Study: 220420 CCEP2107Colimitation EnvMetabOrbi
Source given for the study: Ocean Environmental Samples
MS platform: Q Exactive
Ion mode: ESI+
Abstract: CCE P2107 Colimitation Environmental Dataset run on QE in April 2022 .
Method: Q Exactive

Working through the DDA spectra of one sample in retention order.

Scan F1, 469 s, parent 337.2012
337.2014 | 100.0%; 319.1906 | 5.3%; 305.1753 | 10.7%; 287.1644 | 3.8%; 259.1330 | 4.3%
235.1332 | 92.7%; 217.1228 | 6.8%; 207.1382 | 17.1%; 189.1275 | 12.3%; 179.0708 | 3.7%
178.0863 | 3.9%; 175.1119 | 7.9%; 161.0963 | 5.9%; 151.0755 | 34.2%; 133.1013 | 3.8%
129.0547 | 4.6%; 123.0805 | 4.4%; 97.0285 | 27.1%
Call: Peaks explained: 305.1753 C18H25O4+, 235.1332 C14H19O3+, 207.1382 C13H19O2+, 189.1275 C13H17O+, 151.0755 C9H11O2+, 97.0285 C5H5O2+. C19H29O5+; most likely C19H28O5 as [M+H]+. No structure assigned. Confidence 0.83.

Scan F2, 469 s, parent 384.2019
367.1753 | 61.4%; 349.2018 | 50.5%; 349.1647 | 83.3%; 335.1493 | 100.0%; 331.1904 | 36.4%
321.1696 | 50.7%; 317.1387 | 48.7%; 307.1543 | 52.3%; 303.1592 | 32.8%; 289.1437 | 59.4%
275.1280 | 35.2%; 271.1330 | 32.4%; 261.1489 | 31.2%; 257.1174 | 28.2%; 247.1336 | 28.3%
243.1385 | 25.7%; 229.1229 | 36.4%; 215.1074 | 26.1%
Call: C19H30NO7+; most likely C19H26O7 as [M+NH4]+. No structure assigned. Confidence 0.97.

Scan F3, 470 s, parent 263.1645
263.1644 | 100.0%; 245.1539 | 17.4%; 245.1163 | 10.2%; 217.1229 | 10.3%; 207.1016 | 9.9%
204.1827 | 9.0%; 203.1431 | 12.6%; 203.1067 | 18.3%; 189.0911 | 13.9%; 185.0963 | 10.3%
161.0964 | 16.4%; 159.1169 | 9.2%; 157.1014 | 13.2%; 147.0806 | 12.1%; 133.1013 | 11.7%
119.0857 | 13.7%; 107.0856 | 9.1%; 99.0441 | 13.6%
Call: Fragments: 245.1539 C16H21O2+, 203.1067 C13H15O2+, 189.0911 C12H13O2+, 161.0964 C11H13O+. Composition C16H23O3+; not identified further. Confidence 1.00.

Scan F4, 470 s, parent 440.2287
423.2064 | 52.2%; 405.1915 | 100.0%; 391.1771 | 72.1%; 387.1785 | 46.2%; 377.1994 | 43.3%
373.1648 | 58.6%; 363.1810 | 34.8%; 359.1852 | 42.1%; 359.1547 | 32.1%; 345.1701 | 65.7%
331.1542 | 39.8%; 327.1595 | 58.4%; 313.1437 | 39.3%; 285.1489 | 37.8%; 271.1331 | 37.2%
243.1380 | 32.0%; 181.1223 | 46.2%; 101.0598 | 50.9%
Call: C22H34NO8+; most likely C22H30O8 as [M+NH4]+. No structure assigned. Confidence 0.94.

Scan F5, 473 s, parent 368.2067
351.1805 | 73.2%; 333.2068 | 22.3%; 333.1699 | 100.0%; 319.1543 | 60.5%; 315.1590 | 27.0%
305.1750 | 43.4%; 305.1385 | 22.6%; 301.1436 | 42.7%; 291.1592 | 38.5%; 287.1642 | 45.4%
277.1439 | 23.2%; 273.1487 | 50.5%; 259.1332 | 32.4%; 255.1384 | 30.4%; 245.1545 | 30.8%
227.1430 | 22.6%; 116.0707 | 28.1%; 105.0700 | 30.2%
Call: Fragment formulas: 351.1805 C19H27O6+, 333.1699 C19H25O5+, 319.1543 C18H23O5+. Composition C19H30NO6+; not identified further. Confidence 1.00.

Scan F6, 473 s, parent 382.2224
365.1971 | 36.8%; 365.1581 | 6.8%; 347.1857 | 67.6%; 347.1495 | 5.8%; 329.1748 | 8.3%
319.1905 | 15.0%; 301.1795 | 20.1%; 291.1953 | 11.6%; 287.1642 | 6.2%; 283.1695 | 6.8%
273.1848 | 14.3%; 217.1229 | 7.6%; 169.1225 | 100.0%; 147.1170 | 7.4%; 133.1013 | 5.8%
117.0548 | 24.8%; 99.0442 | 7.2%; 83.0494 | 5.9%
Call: Fragments: 365.1971 C20H29O6+, 347.1857 C20H27O5+, 169.1225 C10H17O2+, 117.0548 C5H9O3+. C20H32NO6+; most likely C20H28O6 as [M+NH4]+. No structure assigned. Confidence 0.97.

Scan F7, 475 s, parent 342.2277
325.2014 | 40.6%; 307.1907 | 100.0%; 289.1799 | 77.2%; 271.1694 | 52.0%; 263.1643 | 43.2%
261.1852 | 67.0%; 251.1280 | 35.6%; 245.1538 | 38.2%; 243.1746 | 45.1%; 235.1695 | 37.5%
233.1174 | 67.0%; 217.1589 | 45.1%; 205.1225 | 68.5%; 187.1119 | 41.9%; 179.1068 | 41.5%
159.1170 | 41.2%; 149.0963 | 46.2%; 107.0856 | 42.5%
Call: Main product ions: 307.1907 C18H27O4+, 289.1799 C18H25O3+, 261.1852 C17H25O2+. C18H32NO5+; most likely C18H28O5 as [M+NH4]+. No structure assigned. Confidence 0.99.

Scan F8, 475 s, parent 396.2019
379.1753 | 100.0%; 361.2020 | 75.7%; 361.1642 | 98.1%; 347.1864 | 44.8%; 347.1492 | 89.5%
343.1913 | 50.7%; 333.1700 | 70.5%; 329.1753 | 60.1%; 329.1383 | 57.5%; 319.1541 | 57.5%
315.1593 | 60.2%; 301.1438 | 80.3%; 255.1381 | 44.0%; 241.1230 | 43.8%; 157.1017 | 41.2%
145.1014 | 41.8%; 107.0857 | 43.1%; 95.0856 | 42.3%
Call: C20H30NO7+; most likely C20H26O7 as [M+NH4]+. No structure assigned. Confidence 0.94.

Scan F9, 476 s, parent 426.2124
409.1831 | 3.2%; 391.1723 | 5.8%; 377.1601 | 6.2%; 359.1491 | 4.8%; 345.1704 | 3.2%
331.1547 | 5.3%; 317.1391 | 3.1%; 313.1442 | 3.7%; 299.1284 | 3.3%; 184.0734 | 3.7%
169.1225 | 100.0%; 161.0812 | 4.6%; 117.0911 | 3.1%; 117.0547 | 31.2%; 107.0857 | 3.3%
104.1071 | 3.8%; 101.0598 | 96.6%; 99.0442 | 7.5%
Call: Assigned ions: 169.1225 C10H17O2+, 101.0598 C5H9O2+. C21H32NO8+; most likely C21H28O8 as [M+NH4]+. No structure assigned. Confidence 0.85.

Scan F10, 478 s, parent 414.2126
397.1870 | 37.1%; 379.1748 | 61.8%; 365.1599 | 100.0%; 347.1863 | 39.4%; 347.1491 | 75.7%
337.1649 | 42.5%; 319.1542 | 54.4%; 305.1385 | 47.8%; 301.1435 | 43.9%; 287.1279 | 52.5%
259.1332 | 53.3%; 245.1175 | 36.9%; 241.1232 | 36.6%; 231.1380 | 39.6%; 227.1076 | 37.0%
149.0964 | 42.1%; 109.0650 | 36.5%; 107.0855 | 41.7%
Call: Peaks explained: 365.1599 C19H25O7+, 347.1491 C19H23O6+. C20H32NO8+; most likely C20H28O8 as [M+NH4]+. No structure assigned. Confidence 0.96.

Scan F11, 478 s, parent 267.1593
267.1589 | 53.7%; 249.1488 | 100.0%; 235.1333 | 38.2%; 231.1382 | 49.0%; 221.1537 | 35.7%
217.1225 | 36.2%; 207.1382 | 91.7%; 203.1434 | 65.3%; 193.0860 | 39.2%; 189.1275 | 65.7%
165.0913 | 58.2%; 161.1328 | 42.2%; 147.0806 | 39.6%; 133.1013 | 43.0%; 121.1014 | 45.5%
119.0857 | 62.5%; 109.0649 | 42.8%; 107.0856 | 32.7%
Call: Composition C15H23O4+; not identified further. Confidence 1.00.

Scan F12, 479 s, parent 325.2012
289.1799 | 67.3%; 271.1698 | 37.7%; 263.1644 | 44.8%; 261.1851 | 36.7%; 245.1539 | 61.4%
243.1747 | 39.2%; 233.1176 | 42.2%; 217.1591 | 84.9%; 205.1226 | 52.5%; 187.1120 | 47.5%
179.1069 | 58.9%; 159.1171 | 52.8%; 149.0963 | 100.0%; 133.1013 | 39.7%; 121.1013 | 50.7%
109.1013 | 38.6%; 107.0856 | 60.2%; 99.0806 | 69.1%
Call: Assigned ions: 289.1799 C18H25O3+, 245.1539 C16H21O2+, 217.1591 C15H21O+, 149.0963 C10H13O+, 107.0856 C8H11+, 99.0806 C6H11O+. Composition C18H29O5+; not identified further. Confidence 1.00.

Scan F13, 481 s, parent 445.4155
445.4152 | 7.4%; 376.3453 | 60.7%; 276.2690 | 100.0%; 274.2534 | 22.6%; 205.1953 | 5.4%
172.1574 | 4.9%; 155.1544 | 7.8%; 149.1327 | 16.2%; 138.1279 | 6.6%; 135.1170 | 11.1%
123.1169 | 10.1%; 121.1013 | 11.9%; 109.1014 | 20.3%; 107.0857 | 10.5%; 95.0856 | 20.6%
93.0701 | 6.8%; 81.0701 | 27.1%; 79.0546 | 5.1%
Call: Fragment formulas: 276.2690 C19H34N+, 274.2534 C19H32N+, 149.1327 C11H17+, 109.1014 C8H13+, 95.0856 C7H11+, 81.0701 C6H9+. Composition C29H53N2O+; not identified further. Confidence 0.97.

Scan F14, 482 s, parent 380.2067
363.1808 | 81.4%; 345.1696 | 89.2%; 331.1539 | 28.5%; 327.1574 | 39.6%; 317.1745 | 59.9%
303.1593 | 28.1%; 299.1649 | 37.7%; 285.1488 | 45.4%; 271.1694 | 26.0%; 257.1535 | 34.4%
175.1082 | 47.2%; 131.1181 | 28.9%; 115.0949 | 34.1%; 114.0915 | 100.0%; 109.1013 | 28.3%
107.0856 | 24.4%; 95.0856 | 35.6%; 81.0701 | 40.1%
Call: Composition C20H30NO6+; not identified further. Confidence 1.00.

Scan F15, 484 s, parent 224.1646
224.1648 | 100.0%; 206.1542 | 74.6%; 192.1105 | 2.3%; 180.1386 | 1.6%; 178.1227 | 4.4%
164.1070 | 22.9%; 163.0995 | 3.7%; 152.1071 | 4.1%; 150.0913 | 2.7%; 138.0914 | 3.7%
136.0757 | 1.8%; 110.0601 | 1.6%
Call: Fragment formulas: 206.1542 C13H20NO+, 178.1227 C11H16NO+, 164.1070 C10H14NO+, 152.1071 C9H14NO+, 138.0914 C8H12NO+. C13H22NO2+; most likely C13H21NO2 as [M+H]+. No structure assigned. Confidence 0.85.

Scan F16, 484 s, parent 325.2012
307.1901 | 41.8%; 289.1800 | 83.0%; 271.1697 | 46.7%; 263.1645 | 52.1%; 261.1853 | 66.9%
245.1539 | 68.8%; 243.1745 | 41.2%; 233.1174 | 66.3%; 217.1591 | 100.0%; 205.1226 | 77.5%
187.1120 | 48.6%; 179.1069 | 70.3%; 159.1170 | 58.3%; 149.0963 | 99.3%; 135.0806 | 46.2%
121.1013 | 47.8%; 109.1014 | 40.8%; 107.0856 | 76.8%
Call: Composition C18H29O5+; not identified further. Confidence 1.00.

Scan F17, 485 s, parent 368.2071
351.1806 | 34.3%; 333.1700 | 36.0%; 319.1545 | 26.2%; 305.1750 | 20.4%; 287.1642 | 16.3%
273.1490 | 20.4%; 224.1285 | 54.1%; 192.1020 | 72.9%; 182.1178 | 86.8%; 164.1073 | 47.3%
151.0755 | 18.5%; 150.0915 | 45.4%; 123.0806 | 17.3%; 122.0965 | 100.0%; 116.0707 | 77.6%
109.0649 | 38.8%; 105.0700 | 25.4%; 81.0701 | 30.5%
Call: Composition C19H30NO6+; not identified further. Confidence 0.99.

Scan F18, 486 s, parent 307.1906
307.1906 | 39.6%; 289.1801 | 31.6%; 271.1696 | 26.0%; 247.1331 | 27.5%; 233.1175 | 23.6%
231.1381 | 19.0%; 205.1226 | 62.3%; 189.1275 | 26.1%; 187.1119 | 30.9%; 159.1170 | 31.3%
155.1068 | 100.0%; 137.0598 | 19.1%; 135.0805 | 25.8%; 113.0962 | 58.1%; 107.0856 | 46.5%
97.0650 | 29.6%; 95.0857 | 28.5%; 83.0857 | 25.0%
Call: Composition C18H27O4+; not identified further. Confidence 1.00.

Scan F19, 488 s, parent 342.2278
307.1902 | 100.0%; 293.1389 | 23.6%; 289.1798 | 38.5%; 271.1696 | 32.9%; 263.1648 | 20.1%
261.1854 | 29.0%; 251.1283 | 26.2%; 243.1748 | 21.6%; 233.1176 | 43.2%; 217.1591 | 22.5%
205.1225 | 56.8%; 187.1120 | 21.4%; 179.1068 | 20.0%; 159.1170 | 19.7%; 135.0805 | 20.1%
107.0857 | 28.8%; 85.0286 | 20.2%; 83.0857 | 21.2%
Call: Fragment formulas: 307.1902 C18H27O4+, 289.1798 C18H25O3+, 271.1696 C18H23O2+, 261.1854 C17H25O2+. C18H32NO5+; most likely C18H28O5 as [M+NH4]+. No structure assigned. Confidence 0.99.

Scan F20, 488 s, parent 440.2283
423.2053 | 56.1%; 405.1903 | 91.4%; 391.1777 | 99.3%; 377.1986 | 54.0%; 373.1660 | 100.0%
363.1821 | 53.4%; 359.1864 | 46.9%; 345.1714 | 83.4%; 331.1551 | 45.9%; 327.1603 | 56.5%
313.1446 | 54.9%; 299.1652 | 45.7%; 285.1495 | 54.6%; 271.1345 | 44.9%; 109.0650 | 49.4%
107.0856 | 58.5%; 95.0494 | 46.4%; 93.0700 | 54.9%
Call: Main product ions: 405.1903 C22H29O7+, 373.1660 C21H25O6+. C22H34NO8+; most likely C22H30O8 as [M+NH4]+. No structure assigned. Confidence 0.96.

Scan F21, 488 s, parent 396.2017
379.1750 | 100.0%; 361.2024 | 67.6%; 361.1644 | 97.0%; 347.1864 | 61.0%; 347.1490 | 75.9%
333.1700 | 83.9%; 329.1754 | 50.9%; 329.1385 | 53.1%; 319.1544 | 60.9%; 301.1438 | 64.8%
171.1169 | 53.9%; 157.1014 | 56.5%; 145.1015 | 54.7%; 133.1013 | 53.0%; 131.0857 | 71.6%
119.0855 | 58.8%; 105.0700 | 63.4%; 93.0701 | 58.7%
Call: C20H30NO7+; most likely C20H26O7 as [M+NH4]+. No structure assigned. Confidence 0.96.

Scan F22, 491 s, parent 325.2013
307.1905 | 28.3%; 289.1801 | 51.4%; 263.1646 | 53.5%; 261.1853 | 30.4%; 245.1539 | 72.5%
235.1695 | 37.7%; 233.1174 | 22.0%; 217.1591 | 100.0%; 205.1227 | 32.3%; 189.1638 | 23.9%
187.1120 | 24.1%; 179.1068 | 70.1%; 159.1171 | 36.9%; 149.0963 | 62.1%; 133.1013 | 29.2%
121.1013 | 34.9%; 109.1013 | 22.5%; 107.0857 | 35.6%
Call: Composition C18H29O5+; not identified further. Confidence 1.00.

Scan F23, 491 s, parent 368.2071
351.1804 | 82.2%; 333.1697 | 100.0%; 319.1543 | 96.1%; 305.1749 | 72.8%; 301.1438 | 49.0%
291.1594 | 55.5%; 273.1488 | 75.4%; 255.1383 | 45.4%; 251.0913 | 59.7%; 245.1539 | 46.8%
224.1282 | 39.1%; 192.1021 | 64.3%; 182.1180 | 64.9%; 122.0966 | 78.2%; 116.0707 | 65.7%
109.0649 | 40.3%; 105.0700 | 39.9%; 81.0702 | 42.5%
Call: Composition C19H30NO6+; not identified further. Confidence 1.00.

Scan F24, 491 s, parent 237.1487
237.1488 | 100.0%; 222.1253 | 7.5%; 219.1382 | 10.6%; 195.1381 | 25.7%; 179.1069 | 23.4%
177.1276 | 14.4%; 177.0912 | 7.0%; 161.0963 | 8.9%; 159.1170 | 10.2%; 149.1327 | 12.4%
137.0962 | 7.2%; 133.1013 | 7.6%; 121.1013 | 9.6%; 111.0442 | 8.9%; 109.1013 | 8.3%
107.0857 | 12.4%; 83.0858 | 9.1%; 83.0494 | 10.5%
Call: C14H21O3+; most likely C14H20O3 as [M+H]+. No structure assigned. Confidence 0.78.

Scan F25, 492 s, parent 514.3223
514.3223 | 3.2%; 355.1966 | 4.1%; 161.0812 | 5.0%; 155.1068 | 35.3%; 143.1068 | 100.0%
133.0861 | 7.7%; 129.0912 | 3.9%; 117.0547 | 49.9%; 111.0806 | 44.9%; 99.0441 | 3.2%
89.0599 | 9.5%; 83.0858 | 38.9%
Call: C23H48NO11+; most likely C23H44O11 as [M+NH4]+. No structure assigned. Confidence 0.99.

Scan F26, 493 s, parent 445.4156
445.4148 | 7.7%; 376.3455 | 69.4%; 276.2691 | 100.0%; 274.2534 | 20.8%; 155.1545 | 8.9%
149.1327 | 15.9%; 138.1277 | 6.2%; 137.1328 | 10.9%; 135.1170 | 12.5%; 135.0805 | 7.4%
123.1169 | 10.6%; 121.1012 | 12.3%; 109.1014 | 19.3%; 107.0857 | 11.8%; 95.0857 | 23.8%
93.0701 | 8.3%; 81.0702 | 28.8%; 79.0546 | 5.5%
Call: Composition C29H53N2O+; not identified further. Confidence 0.97.

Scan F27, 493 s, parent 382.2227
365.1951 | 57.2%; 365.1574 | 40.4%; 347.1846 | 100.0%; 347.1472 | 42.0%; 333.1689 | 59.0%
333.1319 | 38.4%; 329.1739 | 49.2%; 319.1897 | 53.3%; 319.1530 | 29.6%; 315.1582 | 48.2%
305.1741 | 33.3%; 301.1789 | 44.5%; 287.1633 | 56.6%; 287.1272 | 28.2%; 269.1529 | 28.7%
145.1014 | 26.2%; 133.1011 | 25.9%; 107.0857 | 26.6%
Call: C20H32NO6+; most likely C20H28O6 as [M+NH4]+. No structure assigned. Confidence 0.97.

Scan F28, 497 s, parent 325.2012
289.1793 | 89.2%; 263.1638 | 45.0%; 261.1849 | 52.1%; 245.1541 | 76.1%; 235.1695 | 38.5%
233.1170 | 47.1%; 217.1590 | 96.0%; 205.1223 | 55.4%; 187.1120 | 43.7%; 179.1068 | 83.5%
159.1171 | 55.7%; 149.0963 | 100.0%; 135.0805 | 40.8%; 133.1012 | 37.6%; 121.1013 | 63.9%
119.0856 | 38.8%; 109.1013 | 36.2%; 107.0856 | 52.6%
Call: Composition C18H29O5+; not identified further. Confidence 1.00.

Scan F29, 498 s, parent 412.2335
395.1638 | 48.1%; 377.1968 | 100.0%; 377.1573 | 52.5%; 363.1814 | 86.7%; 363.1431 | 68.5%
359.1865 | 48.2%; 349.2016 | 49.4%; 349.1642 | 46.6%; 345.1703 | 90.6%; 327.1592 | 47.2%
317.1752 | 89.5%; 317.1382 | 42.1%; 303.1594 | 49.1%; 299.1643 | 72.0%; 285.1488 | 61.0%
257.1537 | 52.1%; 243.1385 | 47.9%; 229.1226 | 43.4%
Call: C21H34NO7+; most likely C21H30O7 as [M+NH4]+. No structure assigned. Confidence 0.97.
